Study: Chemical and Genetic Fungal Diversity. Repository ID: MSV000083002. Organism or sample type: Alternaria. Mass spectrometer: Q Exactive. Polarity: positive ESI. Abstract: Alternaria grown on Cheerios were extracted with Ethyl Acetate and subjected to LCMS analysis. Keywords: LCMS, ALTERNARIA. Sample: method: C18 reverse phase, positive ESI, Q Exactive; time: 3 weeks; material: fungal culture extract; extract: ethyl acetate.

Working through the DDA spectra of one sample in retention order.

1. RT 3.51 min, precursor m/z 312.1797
strong (>30%): 74.0962 [C4H12N+] 249.1116 [C14H17O4+ loss of C2H9NO]
medium (5-30%): 151.0729 278.1012 272.0885 293.2100 250.1081 139.0386 [C7H7O3+] 230.0816 221.1172 [C13H17O3+ loss of C3H9NO2] 267.1223 [C14H19O5+ loss of C2H7N] 219.1009 [C13H15O3+ loss of C3H11NO2] 177.0544 189.0907 259.0954 280.1183 95.0487 [C6H7O+] 235.0960 [C13H15O4+ loss of C3H11NO] 181.0486 [C9H9O4+] 295.1170 81.0698 [C6H9+] 296.1109 231.1017 [C14H15O3+ loss of C2H11NO2] 83.0488 [C5H7O+] 161.0589 [C10H9O2+] 91.0540 [C7H7+] 111.0802 [C7H11O+] 218.0811
Assignment: Ion formula C16H26NO5+; adduct and structure open.

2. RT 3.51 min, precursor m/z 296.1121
strong (>30%): 177.0542 [C10H9O3+] 148.0388 [C8H6NO2+] 190.0857 [C11H12NO2+] 278.1014 [C14H16NO5+ loss of H2O] 218.0803 [C12H12NO3+ loss of C2H6O3] 195.0647 [C10H11O4+] 250.1067 [C13H16NO4+ loss of CH2O2] 247.0827 [C13H13NO4+•] 261.0751 [C14H13O5+ loss of H2O + NH3] 176.0337 [C9H6NO3+]
medium (5-30%): 162.0181 217.0855 [C13H13O3+ loss of CH5NO3] 149.0590 [C9H9O2+] 205.0492 [C11H9O4+ loss of C3H9NO2] 123.0800 [C8H11O+] 151.0748 [C9H11O2+] 246.0753 [C13H12NO4+ loss of CH6O2] 162.0906 [C10H12NO+] 223.0594 [C11H11O5+ loss of C3H7NO] 86.0961 [C5H12N+] 219.0644 [C12H11O4+ loss of C2H7NO2] 265.0699 [C13H13O6+ loss of CH5N] 178.0615 [C10H10O3+•] 121.0645 [C8H9O+] 177.0410 [C9H7NO3+•] 211.0231 [C9H7O6+ loss of C5H11N] 81.0697 [C6H9+] 219.0868
Assignment: Likely formula C14H17NO6 ([M+H]+, ion C14H18NO6+).

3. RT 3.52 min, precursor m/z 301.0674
strong (>30%): 261.0726
medium (5-30%): 257.0777 [C13H14NaO4+ loss of CO2] 163.0723 301.0670 [C14H14NaO6+ precursor] 283.0568 [C14H12NaO5+ loss of H2O] 259.0570 [C12H12NaO5+ loss of C2H2O]
Assignment: Likely formula C14H14O6 ([M+Na]+, ion C14H14NaO6+).

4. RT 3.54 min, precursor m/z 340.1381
strong (>30%): 208.0963 [C11H14NO3+] 147.0801 [C10H11O+] 161.0592 [C10H9O2+]
medium (5-30%): 189.0908 [C12H13O2+] 176.0702 [C10H10NO2+] 224.0911 [C11H14NO4+] 207.1011 [C12H15O3+] 164.0337 [C8H6NO3+] 205.0856 [C12H13O3+] 133.0645 [C9H9O+] 248.0912 [C13H14NO4+ loss of C3H8O3] 161.0954 [C11H13O+] 148.0389 [C8H6NO2+] 204.1014 [C12H14NO2+] 202.0857 [C12H12NO2+] 209.0998 179.0698 [C10H11O3+] 220.0962 [C12H14NO3+] 186.0908 [C12H12NO+] 178.0857 [C10H12NO2+] 187.0752 [C12H11O2+] 231.0878 262.1066 [C14H16NO4+ loss of C2H6O3] 174.0544 [C10H8NO2+] 234.1115 [C13H16NO3+] 177.0544 [C10H9O3+] 322.1275 [C16H20NO6+ loss of H2O] 159.0799 [C11H11O+]
Assignment: Ion formula C16H22NO7+; adduct and structure open.

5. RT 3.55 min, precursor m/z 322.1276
strong (>30%): 161.0592 [C10H9O2+] 133.0645 [C9H9O+] 202.0857 [C12H12NO2+] 248.0910 [C13H14NO4+ loss of C3H6O2] 208.0963 [C11H14NO3+] 178.0857 [C10H12NO2+] 187.0751 [C12H11O2+]
medium (5-30%): 220.0960 [C12H14NO3+] 189.0908 [C12H13O2+] 159.0800 [C11H11O+] 249.0986 [C13H15NO4+•] 147.0799 [C10H11O+] 205.0866 203.0930 [C12H13NO2+•] 219.0648 [C12H11O4+] 186.0908 [C12H12NO+] 176.0701 [C10H10NO2+] 231.0884 [C13H13NO3+•] 232.0682 261.0750 [C14H13O5+ loss of C2H7NO] 131.0852 [C10H11+] 204.1011 [C12H14NO2+] 191.0560 174.0908 [C11H12NO+] 179.0699 [C10H11O3+] 274.9976 262.1067 [C14H16NO4+ loss of C2H4O2] 105.0696 [C8H9+]
Assignment: Ion formula C16H20NO6+; adduct and structure open.

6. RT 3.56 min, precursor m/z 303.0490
strong (>30%): 231.0644 [C13H11O4+ loss of C2O3] 303.0488 [C15H11O7+ precursor] 257.0437 [C14H9O5+ loss of CH2O2]
medium (5-30%): 261.0726 286.1064 275.0542 [C14H11O6+ loss of CO] 203.0696 [C12H11O3+ loss of C3O4] 232.0678 113.0593 259.0593 [C14H11O5+ loss of CO2]
weak (<5%): 262.0761 268.0960
Assignment: Ion formula C15H11O7+; adduct and structure open.

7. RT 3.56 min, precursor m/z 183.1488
strong (>30%): 72.0806 [C4H10N+] 100.0754 [C5H10NO+ loss of C5H9N]
medium (5-30%): 57.0700 [C4H9+] 156.1378 [C9H18NO+ loss of HCN] 83.0489 [C5H7O+]
Assignment: Ion formula C10H19N2O+; adduct and structure open.

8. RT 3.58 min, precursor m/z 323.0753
strong (>30%): 219.0646 [C12H11O4+] 261.0751 [C14H13O5+ loss of CH2O3] 263.0544 [C13H11O6+ loss of C2H4O2] 243.0645 [C14H11O4+ loss of CH4O4]
medium (5-30%): 269.0438 [C15H9O5+ loss of 3 H2O] 245.0439 [C13H9O5+ loss of C2H6O3] 191.0700 [C11H11O3+] 213.0541 [C13H9O3+] 305.0646 [C15H13O7+ loss of H2O] 161.0592 [C10H9O2+] 217.0853 [C13H13O3+] 215.0699 [C13H11O3+] 262.0789 220.0676 133.0644 [C9H9O+] 235.0595 [C12H11O5+ loss of C3H4O3] 259.0592 [C14H11O5+ loss of CH2O2 + H2O] 187.0749 [C12H11O2+] 287.0544 [C15H11O6+ loss of 2 H2O]
weak (<5%): 233.0806 [C13H13O4+ loss of C2H2O4]
Assignment: Likely formula C15H14O8 ([M+H]+, ion C15H15O8+).
Chance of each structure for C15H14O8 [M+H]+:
- 0.32 COc1cc(O)c(C(=O)O)c(C2=CC(=O)OC2(C)CC(=O)O)c1
- 0.08 COc1cc(O)c2c(c1)C1(CC(=O)O)OC(=O)CC1(C)OC2=O
- 0.06 COc1cc(O)c2c(c1)C(=CC(=O)O)C(C)(CC(=O)O)OC2=O
- 0.54 other

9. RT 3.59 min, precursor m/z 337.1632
strong (>30%): 161.0957 [C11H13O+] 179.1062 [C11H15O2+] 301.1425 [C18H21O4+ loss of 2 H2O] 119.0853 [C9H11+] 87.0439 [C4H7O2+] 283.1320 [C18H19O3+ loss of 3 H2O] 177.1270 [C12H17O+] 241.1217 [C16H17O2+ loss of C2H8O4] 133.1009 [C10H13+] 255.1374 [C17H19O2+ loss of CH6O4] 319.1532 [C18H23O5+ loss of H2O]
medium (5-30%): 273.1480 [C17H21O3+ loss of CH2O2 + H2O] 115.0387 [C5H7O3+] 213.1268 [C15H17O+] 99.0438 [C5H7O2+] 259.1322 [C16H19O3+ loss of C2H6O3] 265.1215 [C18H17O2+ loss of H8O4] 237.1271 [C17H17O+] 145.1008 [C11H13+] 159.1164 [C12H15+] 337.1621 [C18H25O6+ precursor] 195.1166 [C15H15+] 191.0698 [C11H11O3+] 303.0493 205.1214 [C13H17O2+] 143.0851 [C11H11+] 223.1114 [C16H15O+] 275.1610
Assignment: Likely formula C18H24O6 ([M+H]+, ion C18H25O6+).

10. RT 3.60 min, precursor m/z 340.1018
strong (>30%): 261.0752 [C14H13O5+ loss of CH5NO3] 305.0647 [C15H13O7+ loss of H2O + NH3] 219.0647 [C12H11O4+] 263.0544 [C13H11O6+ loss of C2H7NO2] 208.0963 [C11H14NO3+]
medium (5-30%): 269.0439 [C15H9O5+ loss of H9NO3] 243.0647 [C14H11O4+ loss of CH7NO4] 147.0801 [C10H11O+] 161.0593 [C10H9O2+] 245.0439 [C13H9O5+ loss of C2H9NO3] 189.0908 [C12H13O2+] 262.0785 323.0753 [C15H15O8+ loss of NH3] 191.0701 [C11H11O3+] 213.0539 [C13H9O3+] 176.0704 [C10H10NO2+] 287.0541 [C15H11O6+ loss of 2 H2O + NH3] 306.0675 217.0853 [C13H13O3+] 133.0645 [C9H9O+]
weak (<5%): 248.0912 [C13H14NO4+ loss of C2H4O4] 224.0916 [C11H14NO4+] 259.0586 [C14H11O5+ loss of CH7NO3] 205.0885 187.0751 [C12H11O2+] 123.0437 [C7H7O2+]
Assignment: Ion formula C15H18NO8+; adduct and structure open.

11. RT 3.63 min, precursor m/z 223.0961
strong (>30%): 111.0438 [C6H7O2+] 223.0959 [C12H15O4+ precursor] 145.0644 [C10H9O+ loss of C2H6O3] 205.0855 [C12H13O3+ loss of H2O] 191.0698 [C11H11O3+ loss of CH4O]
medium (5-30%): 147.0801 [C10H11O+ loss of C2H4O3] 181.0854 [C10H13O3+ loss of C2H2O] 173.0593 [C11H9O2+ loss of CH6O2] 179.1062 [C11H15O2+ loss of CO2] 183.1012 177.0905 [C11H13O2+ loss of CH2O2] 119.0852 [C9H11+] 135.0438 [C8H7O2+ loss of C4H8O2] 113.0594 [C6H9O2+] 163.0749 [C10H11O2+ loss of C2H4O2] 153.0906 [C9H13O2+ loss of C3H2O2] 117.0695 [C9H9+] 91.0540 [C7H7+] 149.0957 [C10H13O+ loss of C2H2O3] 195.1012 [C11H15O3+ loss of CO]
weak (<5%): 121.0645 [C8H9O+] 107.0853 [C8H11+]
Assignment: Ion formula C12H15O4+; adduct and structure open.

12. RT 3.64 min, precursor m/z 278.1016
strong (>30%): 246.0755 [C13H12NO4+ loss of CH4O] 247.0828 [C13H13NO4+•]
medium (5-30%): 278.1016 [C14H16NO5+ precursor] 129.0696 [C10H9+] 175.0750 [C11H11O2+] 157.0644 [C11H9O+] 200.0701 [C12H10NO2+ loss of C2H6O3] 176.0695 [C10H10NO2+] 149.0594 [C9H9O2+] 182.0594 [C12H8NO+ loss of C2H8O4] 178.0621 190.0859 [C11H12NO2+ loss of C3H4O3] 131.0489 [C9H7O+] 172.0752 [C11H10NO+] 161.0593 [C10H9O2+] 185.0595 [C12H9O2+ loss of C2H7NO3]
weak (<5%): 228.0650 [C13H10NO3+ loss of CH6O2] 154.0648 [C11H8N+] 147.0436 [C9H7O2+] 248.0867 218.0804 [C12H12NO3+ loss of C2H4O2] 143.0488 [C10H7O+] 158.0586 186.0536 [C11H8NO2+ loss of C3H8O3] 123.0437 [C7H7O2+]
Assignment: Likely formula C14H15NO5 ([M+H]+, ion C14H16NO5+).

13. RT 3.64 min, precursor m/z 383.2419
strong (>30%): 329.2101 [C21H29O3+ loss of 3 H2O] 189.1633 [C14H21+] 347.2207 [C21H31O4+ loss of 2 H2O] 123.0437 [C7H7O2+] 121.1009 [C9H13+] 119.0853 [C9H11+] 311.1995 [C21H27O2+ loss of H8O4] 141.0543 [C7H9O3+]
medium (5-30%): 109.1010 [C8H13+] 147.1165 [C11H15+] 221.1168 [C13H17O3+] 95.0489 [C6H7O+] 187.1477 [C14H19+] 243.1374 145.1009 [C11H13+] 105.0697 [C8H9+] 330.2137 107.0853 [C8H11+] 225.1273 133.1010 [C10H13+] 249.1469 293.1894 [C21H25O+ loss of H10O5] 81.0697 [C6H9+] 203.1061 [C13H15O2+] 125.0958 [C8H13O+] 95.0854 [C7H11+] 231.1369 127.1116 [C8H15O+]
Assignment: Ion formula C21H35O6+; adduct and structure open. Class: Prenol lipids.

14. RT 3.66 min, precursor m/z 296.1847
strong (>30%): 74.0963 [C4H12N+]
medium (5-30%): 261.1476 [C16H21O3+ loss of H2O + NH3] 218.0804 243.1375 [C16H19O2+ loss of 2 H2O + NH3] 140.0338 [C6H6NO3+] 236.0912 215.1425 [C15H19O+ loss of CH7NO3]
weak (<5%): 246.0750 190.0853 278.1021 233.1528 [C15H21O2+ loss of CH5NO2]
Assignment: Ion formula C16H26NO4+; adduct and structure open.

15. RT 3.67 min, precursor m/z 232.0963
strong (>30%): 232.0963 [C13H14NO3+ precursor] 124.0390 [C6H6NO2+]
medium (5-30%): 214.0857 [C13H12NO2+ loss of H2O] 109.0646 [C7H9O+] 204.1014 [C12H14NO2+ loss of CO] 190.0857 [C11H12NO2+ loss of C2H2O] 163.0748 [C10H11O2+ loss of C3H3NO] 215.0698 [C13H11O3+ loss of NH3] 142.0495 [C6H8NO3+ loss of C7H6] 121.0645 [C8H9O+] 112.0390 [C5H6NO2+] 202.0857 [C12H12NO2+ loss of CH2O] 81.0697 [C6H9+] 187.0750 [C12H11O2+ loss of CH3NO] 186.0908 [C12H12NO+ loss of CH2O2] 152.0339 [C7H6NO3+ loss of C6H8] 171.0800 [C12H11O+ loss of CH3NO2] 145.0645 [C10H9O+ loss of C3H5NO2]
weak (<5%): 164.0695 [C9H10NO2+ loss of C4H4O] 176.1065 [C11H14NO+ loss of C2O2] 215.1426
Assignment: Ion formula C13H14NO3+; adduct and structure open.

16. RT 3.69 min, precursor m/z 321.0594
strong (>30%): 303.0489 [C15H11O7+ loss of H2O] 231.0647 [C13H11O4+ loss of C2H2O4] 257.0442 [C14H9O5+ loss of CH2O2 + H2O]
medium (5-30%): 161.0593 [C10H9O2+] 261.0747 154.0859 259.0598 [C14H11O5+ loss of CH2O3] 275.0539 [C14H11O6+ loss of CH2O2] 304.0520 133.0646 [C9H9O+] 203.0695 [C12H11O3+] 218.0548 247.0593 [C13H11O5+ loss of C2H2O3] 232.0676 303.1603 161.0955 277.0695 [C14H13O6+ loss of CO2] 179.0699 156.1017 303.0791 201.0531 243.0647 [C14H11O4+ loss of CH2O4] 219.0634 285.1472
weak (<5%): 105.0697 [C8H9+] 149.0590 [C9H9O2+] 123.0437 [C7H7O2+] 163.1116
Assignment: Likely formula C15H12O8 ([M+H]+, ion C15H13O8+). Class: Benzene and substituted derivatives.
Chance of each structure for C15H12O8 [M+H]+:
- 0.30 alternarian acid, COc1cc(O)c(C(=O)O)c(-c2c(C)cc(C(=O)O)oc2=O)c1
- 0.07 Alternatain B, COc1cc(O)c(C(=O)O)c(-c2cc(=O)oc(C(=O)O)c2C)c1
- 0.04 COc1cc(O)c(C(=O)O)c(-c2c(C)cc(=O)oc2C(=O)O)c1
- 0.04 COc1cc(O)cc(-c2c(C)cc(C(=O)O)oc2=O)c1C(=O)O
- 0.03 COc1cc(O)c2c(=O)oc(C(=O)O)c(C(C)=CC(=O)O)c2c1
- 0.52 other

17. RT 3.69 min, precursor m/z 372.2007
strong (>30%): 319.1530 [C18H23O5+ loss of 2 H2O + NH3] 301.1426 [C18H21O4+ loss of H9NO3] 161.0956 [C11H13O+] 179.1061 [C11H15O2+] 337.1638 [C18H25O6+ loss of H2O + NH3] 283.1320 [C18H19O3+ loss of H11NO4] 177.1269 [C12H17O+] 147.0648 [C6H11O4+] 221.1164 [C13H17O3+] 99.0439 [C5H7O2+] 255.1372 [C17H19O2+] 193.1219 [C12H17O2+] 175.1113 [C12H15O+] 241.1219 [C16H17O2+]
medium (5-30%): 129.0543 [C6H9O3+] 203.1060 [C13H15O2+] 133.1007 [C10H13+] 101.0596 [C5H9O2+] 119.0853 [C9H11+] 111.0438 [C6H7O2+] 273.1475 [C17H21O3+ loss of CH9NO4] 87.0439 [C4H7O2+] 265.1221 161.0595 [C10H9O2+] 225.1592 237.1276 [C17H17O+] 253.1544 320.1552
Assignment: Likely formula C18H26O7 ([M+NH4]+, ion C18H30NO7+).

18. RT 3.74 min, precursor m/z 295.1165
strong (>30%): 241.0852 [C15H13O3+ loss of 3 H2O] 259.0958 [C15H15O4+ loss of 2 H2O] 277.1063 [C15H17O5+ loss of H2O] 203.1060 [C13H15O2+ loss of C2H4O4] 217.0854 [C13H13O3+ loss of C2H6O3]
medium (5-30%): 231.1010 [C14H15O3+ loss of CH2O2 + H2O] 295.1167 [C15H19O6+ precursor] 193.0491 [C10H9O4+] 205.0853 [C12H13O3+ loss of C3H6O3] 213.0901 [C14H13O2+ loss of CH6O4] 258.0836 267.1112 74.0962 189.0904 [C12H13O2+] 69.0334 [C4H5O+] 242.0884 179.0331 [C9H7O4+] 229.0865 260.0998 177.0539 [C10H9O3+] 233.1523 161.0593 [C10H9O2+] 215.1421 277.2152 95.0489 [C6H7O+] 130.0649 278.1082
weak (<5%): 81.0696 [C6H9+]
Assignment: Likely formula C15H18O6 ([M+H]+, ion C15H19O6+).
Chance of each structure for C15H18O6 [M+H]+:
- 0.29 COc1cc(O)c2c(c1)C1CC(O)C(O)CC1(C)OC2=O
- 0.03 Scytalol A, COc1cc(O)c2c(c1)C(O)C1CC(C)(O)OCC1C2=O
- 0.68 other

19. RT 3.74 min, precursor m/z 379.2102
strong (>30%): 107.0489 [C7H7O+] 343.1891 [C21H27O4+ loss of 2 H2O] 123.0437 [C7H7O2+] 379.2090 [C21H31O6+ precursor] 361.2000 [C21H29O5+ loss of H2O]
medium (5-30%): 203.1425 [C14H19O+] 325.1784 [C21H25O3+ loss of 3 H2O] 107.0853 [C8H11+] 315.1941 [C20H27O3+ loss of CH2O2 + H2O] 95.0489 [C6H7O+] 97.0282 [C5H5O2+] 109.1009 [C8H13+] 113.0343 145.1012 [C11H13+] 297.1842 [C20H25O2+ loss of CH6O4] 147.1164 [C11H15+] 81.0696 [C6H9+] 221.1158 [C13H17O3+] 119.0852 [C9H11+] 184.1689 95.0853 [C7H11+] 161.0594 [C10H9O2+] 151.0728 121.1007 [C9H13+] 141.0539 [C7H9O3+] 133.1009 [C10H13+] 154.0493 210.1121
Assignment: Ion formula C21H31O6+; adduct and structure open.

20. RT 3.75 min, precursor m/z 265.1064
strong (>30%): 168.0776 [C9H12O3+•] 265.1062 [C14H17O5+ precursor]
medium (5-30%): 247.0596 139.0387 [C7H7O3+] 219.0647 [C12H11O4+ loss of C2H6O] 203.1062 [C13H15O2+ loss of CH2O3] 167.0698 [C9H11O3+ loss of C5H6O2] 139.0750 [C8H11O2+] 191.0698 [C11H11O3+ loss of C3H6O2] 205.1217 163.0386 [C9H7O3+]
weak (<5%): 145.0645 [C10H9O+] 169.0811 247.1315 83.0489 [C5H7O+] 97.0282 [C5H5O2+] 107.0489 [C7H7O+] 223.1322
Assignment: Ion formula C14H17O5+; adduct and structure open.

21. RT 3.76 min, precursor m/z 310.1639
strong (>30%): 265.1065 [C14H17O5+ loss of C2H7N] 168.0777 [C9H12O3+•]
medium (5-30%): 250.1066 [C13H16NO4+ loss of C3H8O] 59.0493 [C3H7O+] 230.9818 203.1060 [C13H15O2+] 266.1100 212.9715 226.9505 161.0590 [C10H9O2+] 293.2106 81.0697 [C6H9+] 99.0803 [C6H11O+] 139.0385 [C7H7O3+] 107.0854 [C8H11+] 125.0957 [C8H13O+] 74.0964 159.0647 [C7H11O4+]
weak (<5%): 109.0647 [C7H9O+] 119.0852 [C9H11+] 160.0672 139.0755 [C8H11O2+] 95.0853 [C7H11+] 247.1047 293.1394 293.1035 275.0907 133.0648 [C9H9O+]
Assignment: Ion formula C16H24NO5+; adduct and structure open.

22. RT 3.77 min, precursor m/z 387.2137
strong (>30%): 387.2133 [C21H32NaO5+ precursor] 247.1663 [C14H24NaO2+]
medium (5-30%): 248.1696
weak (<5%): 369.2029 [C21H30NaO4+ loss of H2O] 285.0686
Assignment: Likely formula C21H32O5 ([M+Na]+, ion C21H32NaO5+).
Chance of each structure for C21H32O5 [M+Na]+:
- 0.21 Talarolutin B, CC1CC(=O)C2=C(O1)OC1(C)CCC3C(C)(C)C(O)CC(O)C3(C)C1C2
- 0.11 Tricycloalternarene 6a, CC(CCC(O)C(C)(C)O)C1=CCC2(C)OC3=C(CC12)C(=O)CCC3O
- 0.11 Tricycloalternarene E, CC(CO)CCCC(C)C1=CCC2(C)OC3=C(CC12O)C(=O)C(O)CC3
- 0.08 Tricycloalternarene 6b, CC(CCC(O)C(C)(C)O)C1=CCC2(C)OC3=C(CC12)C(=O)C(O)CC3
- 0.49 other
